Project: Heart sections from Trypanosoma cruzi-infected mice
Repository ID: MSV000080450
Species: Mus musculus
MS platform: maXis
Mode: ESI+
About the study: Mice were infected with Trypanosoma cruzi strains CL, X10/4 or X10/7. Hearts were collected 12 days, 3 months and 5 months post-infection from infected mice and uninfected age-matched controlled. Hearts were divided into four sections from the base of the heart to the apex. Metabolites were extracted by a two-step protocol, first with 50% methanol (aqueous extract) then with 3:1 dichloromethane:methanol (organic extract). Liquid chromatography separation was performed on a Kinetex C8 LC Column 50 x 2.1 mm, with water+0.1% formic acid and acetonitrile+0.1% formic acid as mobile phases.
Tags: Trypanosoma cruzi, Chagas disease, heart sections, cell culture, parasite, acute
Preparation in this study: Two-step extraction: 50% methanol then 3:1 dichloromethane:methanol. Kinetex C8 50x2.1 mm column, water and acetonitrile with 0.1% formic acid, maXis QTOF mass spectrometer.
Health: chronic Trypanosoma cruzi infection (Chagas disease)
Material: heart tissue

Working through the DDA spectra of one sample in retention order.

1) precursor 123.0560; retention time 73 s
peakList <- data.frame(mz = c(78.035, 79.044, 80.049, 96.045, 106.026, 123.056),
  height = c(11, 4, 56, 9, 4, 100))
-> C6H6N2O, seen as [M+H]+; assigned to Nicotinamide, NC(=O)c1cccnc1. Likely class: Pyridines and derivatives.
Chance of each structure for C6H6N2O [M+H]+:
- Nicotinamide, NC(=O)c1cccnc1: 90%
- not listed: 10%
Peak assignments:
- 123.056 = precursor
- 96.045 = C5H6NO+ (loss of HCN)
- 80.049 = C5H6N+ (loss of HNCO)
- 78.035 = C5H4N+ (loss of CH3NO)

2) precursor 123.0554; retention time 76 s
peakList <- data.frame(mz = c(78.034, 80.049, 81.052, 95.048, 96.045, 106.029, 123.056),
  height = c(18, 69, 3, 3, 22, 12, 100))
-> C6H6N2O, seen as [M+H]+; assigned to Nicotinamide, NC(=O)c1cccnc1. Likely class: Pyridines and derivatives.
Chance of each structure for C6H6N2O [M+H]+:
- Nicotinamide, NC(=O)c1cccnc1: 91%
- not listed: 9%
Peak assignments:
- 123.056 = precursor
- 106.029 = C6H4NO+ (loss of NH3)
- 96.045 = C5H6NO+ (loss of HCN)
- 80.049 = C5H6N+ (loss of HNCO)
- 78.034 = C5H4N+ (loss of CH3NO)

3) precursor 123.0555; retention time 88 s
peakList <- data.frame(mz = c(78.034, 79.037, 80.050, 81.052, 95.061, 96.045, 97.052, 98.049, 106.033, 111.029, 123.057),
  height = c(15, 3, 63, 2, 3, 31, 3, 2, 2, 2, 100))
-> C6H6N2O, seen as [M+H]+; assigned to Nicotinamide, NC(=O)c1cccnc1. Likely class: Pyridines and derivatives.
Chance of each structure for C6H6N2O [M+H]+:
- Nicotinamide, NC(=O)c1cccnc1: 91%
- not listed: 9%
Peak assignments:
- 123.057 = precursor
- 96.045 = C5H6NO+ (loss of HCN)
- 95.061 = C5H7N2+ (loss of CO)
- 80.050 = C5H6N+ (loss of HNCO)
- 78.034 = C5H4N+ (loss of CH3NO)

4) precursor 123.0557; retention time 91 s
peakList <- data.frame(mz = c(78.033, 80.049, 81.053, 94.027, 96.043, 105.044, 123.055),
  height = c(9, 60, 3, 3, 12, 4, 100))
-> C6H6N2O, seen as [M+H]+; assigned to Nicotinamide, NC(=O)c1cccnc1. Likely class: Pyridines and derivatives.
Chance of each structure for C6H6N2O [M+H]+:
- Nicotinamide, NC(=O)c1cccnc1: 90%
- not listed: 10%
Peak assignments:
- 123.055 = precursor
- 105.044 = C6H5N2+ (loss of H2O)
- 96.043 = C5H6NO+ (loss of HCN)
- 94.027 = C5H4NO+ (loss of CH3N)
- 80.049 = C5H6N+ (loss of HNCO)
- 78.033 = C5H4N+ (loss of CH3NO)

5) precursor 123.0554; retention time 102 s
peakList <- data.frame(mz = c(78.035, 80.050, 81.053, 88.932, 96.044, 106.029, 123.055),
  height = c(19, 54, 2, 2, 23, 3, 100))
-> C6H6N2O, seen as [M+H]+; assigned to Nicotinamide, NC(=O)c1cccnc1. Likely class: Pyridines and derivatives.
Chance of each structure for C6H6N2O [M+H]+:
- Nicotinamide, NC(=O)c1cccnc1: 90%
- not listed: 10%
Peak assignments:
- 123.055 = precursor
- 106.029 = C6H4NO+ (loss of NH3)
- 96.044 = C5H6NO+ (loss of HCN)
- 80.050 = C5H6N+ (loss of HNCO)
- 78.035 = C5H4N+ (loss of CH3NO)

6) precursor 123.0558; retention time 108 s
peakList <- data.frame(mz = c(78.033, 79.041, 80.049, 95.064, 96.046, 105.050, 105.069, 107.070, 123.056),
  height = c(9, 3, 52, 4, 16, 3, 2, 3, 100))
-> Putatively Nicotinamide (C6H6N2O, [M+H]+): N=C(O)c1cccnc1 The isomer Isonicotinamide (NC(=O)c1ccncc1) fits about as well.
Peak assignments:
- 123.056 = precursor
- 96.046 = C5H6NO+ (loss of HCN)
- 80.049 = C5H6N+ (loss of HNCO)
- 78.033 = C5H4N+ (loss of CH3NO)

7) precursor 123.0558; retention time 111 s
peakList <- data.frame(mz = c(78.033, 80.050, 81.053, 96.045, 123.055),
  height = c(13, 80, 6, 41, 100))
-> C6H6N2O, seen as [M+H]+; assigned to Nicotinamide, NC(=O)c1cccnc1.
Chance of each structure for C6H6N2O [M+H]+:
- Nicotinamide, NC(=O)c1cccnc1: 90%
- not listed: 10%
Peak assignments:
- 123.055 = precursor
- 96.045 = C5H6NO+ (loss of HCN)
- 80.050 = C5H6N+ (loss of HNCO)
- 78.033 = C5H4N+ (loss of CH3NO)

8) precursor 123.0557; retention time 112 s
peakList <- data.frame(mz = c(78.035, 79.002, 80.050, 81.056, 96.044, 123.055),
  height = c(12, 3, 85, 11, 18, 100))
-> C6H6N2O, seen as [M+H]+; assigned to Nicotinamide, NC(=O)c1cccnc1.
Chance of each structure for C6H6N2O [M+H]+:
- Nicotinamide, NC(=O)c1cccnc1: 90%
- not listed: 10%
Peak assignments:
- 123.055 = precursor
- 96.044 = C5H6NO+ (loss of HCN)
- 80.050 = C5H6N+ (loss of HNCO)
- 78.035 = C5H4N+ (loss of CH3NO)

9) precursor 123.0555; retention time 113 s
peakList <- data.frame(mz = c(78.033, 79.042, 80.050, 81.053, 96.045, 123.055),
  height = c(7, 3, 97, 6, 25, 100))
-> C6H6N2O, seen as [M+H]+; assigned to Nicotinamide, NC(=O)c1cccnc1. Likely class: Pyridines and derivatives.
Chance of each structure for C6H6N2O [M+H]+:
- Nicotinamide, NC(=O)c1cccnc1: 90%
- not listed: 10%
Peak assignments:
- 123.055 = precursor
- 96.045 = C5H6NO+ (loss of HCN)
- 80.050 = C5H6N+ (loss of HNCO)
- 78.033 = C5H4N+ (loss of CH3NO)

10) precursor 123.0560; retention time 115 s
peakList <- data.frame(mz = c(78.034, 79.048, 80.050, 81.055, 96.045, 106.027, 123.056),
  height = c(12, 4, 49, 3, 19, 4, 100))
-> C6H6N2O, seen as [M+H]+; assigned to Nicotinamide, NC(=O)c1cccnc1. Likely class: Pyridines and derivatives.
Chance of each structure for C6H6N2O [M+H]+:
- Nicotinamide, NC(=O)c1cccnc1: 90%
- not listed: 10%
Peak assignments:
- 123.056 = precursor
- 96.045 = C5H6NO+ (loss of HCN)
- 80.050 = C5H6N+ (loss of HNCO)
- 78.034 = C5H4N+ (loss of CH3NO)

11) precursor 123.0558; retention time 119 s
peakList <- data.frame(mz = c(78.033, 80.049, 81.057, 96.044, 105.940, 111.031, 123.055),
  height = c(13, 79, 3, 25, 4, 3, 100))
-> C6H6N2O, seen as [M+H]+; assigned to Nicotinamide, NC(=O)c1cccnc1. Likely class: Pyridines and derivatives.
Chance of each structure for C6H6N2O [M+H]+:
- Nicotinamide, NC(=O)c1cccnc1: 90%
- not listed: 10%
Peak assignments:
- 123.055 = precursor
- 96.044 = C5H6NO+ (loss of HCN)
- 80.049 = C5H6N+ (loss of HNCO)
- 78.033 = C5H4N+ (loss of CH3NO)

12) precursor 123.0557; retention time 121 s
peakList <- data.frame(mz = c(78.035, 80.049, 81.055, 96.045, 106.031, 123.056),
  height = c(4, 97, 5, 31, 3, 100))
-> C6H6N2O, seen as [M+H]+; assigned to Nicotinamide, NC(=O)c1cccnc1. Likely class: Pyridines and derivatives.
Chance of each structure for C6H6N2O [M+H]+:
- Nicotinamide, NC(=O)c1cccnc1: 90%
- not listed: 10%
Peak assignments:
- 123.056 = precursor
- 96.045 = C5H6NO+ (loss of HCN)
- 80.049 = C5H6N+ (loss of HNCO)
- 78.035 = C5H4N+ (loss of CH3NO)

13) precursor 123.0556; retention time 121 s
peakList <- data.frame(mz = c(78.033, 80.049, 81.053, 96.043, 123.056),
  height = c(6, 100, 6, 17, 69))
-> C6H6N2O, seen as [M+H]+; assigned to Nicotinamide, NC(=O)c1cccnc1. Likely class: Pyridines and derivatives.
Chance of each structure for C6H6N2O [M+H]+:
- Nicotinamide, NC(=O)c1cccnc1: 90%
- not listed: 10%
Peak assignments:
- 123.056 = precursor
- 96.043 = C5H6NO+ (loss of HCN)
- 80.049 = C5H6N+ (loss of HNCO)
- 78.033 = C5H4N+ (loss of CH3NO)

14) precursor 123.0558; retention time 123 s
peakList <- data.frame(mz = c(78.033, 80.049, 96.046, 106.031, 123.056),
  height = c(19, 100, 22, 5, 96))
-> C6H6N2O, seen as [M+H]+; assigned to Nicotinamide, NC(=O)c1cccnc1. Likely class: Pyridines and derivatives.
Chance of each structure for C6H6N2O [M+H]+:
- Nicotinamide, NC(=O)c1cccnc1: 90%
- not listed: 10%
Peak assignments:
- 123.056 = precursor
- 96.046 = C5H6NO+ (loss of HCN)
- 80.049 = C5H6N+ (loss of HNCO)
- 78.033 = C5H4N+ (loss of CH3NO)

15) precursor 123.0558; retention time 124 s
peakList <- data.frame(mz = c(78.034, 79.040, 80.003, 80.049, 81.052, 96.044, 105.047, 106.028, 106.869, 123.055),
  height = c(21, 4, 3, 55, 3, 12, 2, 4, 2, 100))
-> C6H6N2O, seen as [M+H]+; assigned to Nicotinamide, NC(=O)c1cccnc1.
Chance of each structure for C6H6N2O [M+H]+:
- Nicotinamide, NC(=O)c1cccnc1: 91%
- not listed: 9%
Peak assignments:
- 123.055 = precursor
- 106.028 = C6H4NO+ (loss of NH3)
- 96.044 = C5H6NO+ (loss of HCN)
- 80.049 = C5H6N+ (loss of HNCO)
- 78.034 = C5H4N+ (loss of CH3NO)

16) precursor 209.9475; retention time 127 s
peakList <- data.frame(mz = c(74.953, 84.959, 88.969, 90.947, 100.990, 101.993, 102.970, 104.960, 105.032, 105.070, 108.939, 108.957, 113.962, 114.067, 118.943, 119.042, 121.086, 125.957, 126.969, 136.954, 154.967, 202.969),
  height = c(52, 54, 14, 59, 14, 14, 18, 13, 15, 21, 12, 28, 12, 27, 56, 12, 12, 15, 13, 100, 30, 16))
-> No annotation.

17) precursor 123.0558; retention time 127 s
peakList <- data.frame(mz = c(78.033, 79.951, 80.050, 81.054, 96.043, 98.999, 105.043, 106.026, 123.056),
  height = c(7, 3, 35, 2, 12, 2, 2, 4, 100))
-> C6H6N2O, seen as [M+H]+; assigned to Nicotinamide, NC(=O)c1cccnc1.
Chance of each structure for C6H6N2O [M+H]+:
- Nicotinamide, NC(=O)c1cccnc1: 90%
- not listed: 10%
Peak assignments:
- 123.056 = precursor
- 96.043 = C5H6NO+ (loss of HCN)
- 80.050 = C5H6N+ (loss of HNCO)
- 78.033 = C5H4N+ (loss of CH3NO)

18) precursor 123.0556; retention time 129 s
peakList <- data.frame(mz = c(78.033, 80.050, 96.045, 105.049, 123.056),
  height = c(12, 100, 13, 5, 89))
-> C6H6N2O, seen as [M+H]+; assigned to Nicotinamide, NC(=O)c1cccnc1. Likely class: Pyridines and derivatives.
Chance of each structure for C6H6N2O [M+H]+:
- Nicotinamide, NC(=O)c1cccnc1: 90%
- not listed: 10%
Peak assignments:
- 123.056 = precursor
- 96.045 = C5H6NO+ (loss of HCN)
- 80.050 = C5H6N+ (loss of HNCO)
- 78.033 = C5H4N+ (loss of CH3NO)

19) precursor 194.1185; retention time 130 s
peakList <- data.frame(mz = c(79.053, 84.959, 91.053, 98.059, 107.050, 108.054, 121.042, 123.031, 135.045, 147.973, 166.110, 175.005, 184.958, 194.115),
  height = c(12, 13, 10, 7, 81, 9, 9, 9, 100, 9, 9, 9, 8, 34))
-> Composition C11H16NO2+; not identified further.
Peak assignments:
- 135.045 = C8H7O2+ (loss of C3H9N)
- 107.050 = C7H7O+ (loss of C4H9NO)
- 98.059 = C5H8NO+ (loss of C6H8O)
- 79.053 = C6H7+ (loss of C5H9NO2)

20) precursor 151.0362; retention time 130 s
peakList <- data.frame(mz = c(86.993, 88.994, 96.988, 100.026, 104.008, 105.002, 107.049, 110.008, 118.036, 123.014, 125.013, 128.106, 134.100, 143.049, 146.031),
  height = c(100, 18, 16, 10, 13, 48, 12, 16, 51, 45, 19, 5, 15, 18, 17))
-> No annotation.
